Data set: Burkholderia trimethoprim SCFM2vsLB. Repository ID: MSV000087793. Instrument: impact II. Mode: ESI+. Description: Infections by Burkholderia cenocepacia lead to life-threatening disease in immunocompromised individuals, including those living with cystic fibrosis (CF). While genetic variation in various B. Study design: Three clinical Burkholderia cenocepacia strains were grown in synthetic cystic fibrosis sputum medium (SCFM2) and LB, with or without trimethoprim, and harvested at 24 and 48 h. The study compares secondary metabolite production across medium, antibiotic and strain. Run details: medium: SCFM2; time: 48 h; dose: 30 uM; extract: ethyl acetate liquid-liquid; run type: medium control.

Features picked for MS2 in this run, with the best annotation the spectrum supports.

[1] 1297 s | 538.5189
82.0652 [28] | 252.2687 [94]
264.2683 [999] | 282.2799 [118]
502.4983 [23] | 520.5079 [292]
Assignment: Head-group and chain ions give ceramide: Cer 18:1;O2/16:0, C34H67NO3, [M+H]+.
Peaks: 520.5079 = C34H66NO2+ (loss of H2O); 282.2799 = C18H36NO+; 264.2683 = C18H34N+; 252.2687 = C17H34N+

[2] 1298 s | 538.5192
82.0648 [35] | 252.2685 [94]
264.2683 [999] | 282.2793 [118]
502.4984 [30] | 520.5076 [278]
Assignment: Level 3: Cer 18:1;O2/16:0 | C34H67NO3 | [M+H]+.
Peaks: 520.5076 = C34H66NO2+ (loss of H2O); 282.2793 = C18H36NO+; 264.2683 = C18H34N+; 252.2685 = C17H34N+

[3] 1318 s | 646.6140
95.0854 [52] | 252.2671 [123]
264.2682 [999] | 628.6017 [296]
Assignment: Lipid Cer 42:3;O2 (C42H79NO3, [M+H]+); chains and positions are not fixed. (p = 0.91).
Peaks: 628.6017 = C42H78NO2+ (loss of H2O); 264.2682 = C18H34N+; 252.2671 = C17H34N+; 95.0854 = C7H11+

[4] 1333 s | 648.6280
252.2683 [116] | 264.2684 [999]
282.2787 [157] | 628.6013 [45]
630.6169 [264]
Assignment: Level 3: Cer 18:1;O2/24:1 | C42H81NO3 | [M+H]+.
Peaks: 630.6169 = C42H80NO2+ (loss of H2O); 282.2787 = C18H36NO+; 264.2684 = C18H34N+; 252.2683 = C17H34N+

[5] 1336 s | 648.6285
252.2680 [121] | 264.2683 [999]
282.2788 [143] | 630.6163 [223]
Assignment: Head-group and chain ions give ceramide: Cer 18:1;O2/24:1, C42H81NO3, [M+H]+.
Peaks: 630.6163 = C42H80NO2+ (loss of H2O); 282.2788 = C18H36NO+; 264.2683 = C18H34N+; 252.2680 = C17H34N+

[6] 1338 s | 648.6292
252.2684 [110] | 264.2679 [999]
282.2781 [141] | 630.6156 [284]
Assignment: Cer 18:1;O2/24:1, C42H81NO3, [M+H]+; ceramide by its class-specific fragments.
Peaks: 630.6156 = C42H80NO2+ (loss of H2O); 282.2781 = C18H36NO+; 264.2679 = C18H34N+; 252.2684 = C17H34N+

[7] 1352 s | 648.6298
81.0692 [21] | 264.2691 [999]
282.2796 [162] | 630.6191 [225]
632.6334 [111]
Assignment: [M+H]+ of Cer 18:1;O2/24:1, C42H81NO3 (rule-based lipid annotation).
Peaks: 630.6191 = C42H80NO2+ (loss of H2O); 282.2796 = C18H36NO+; 264.2691 = C18H34N+
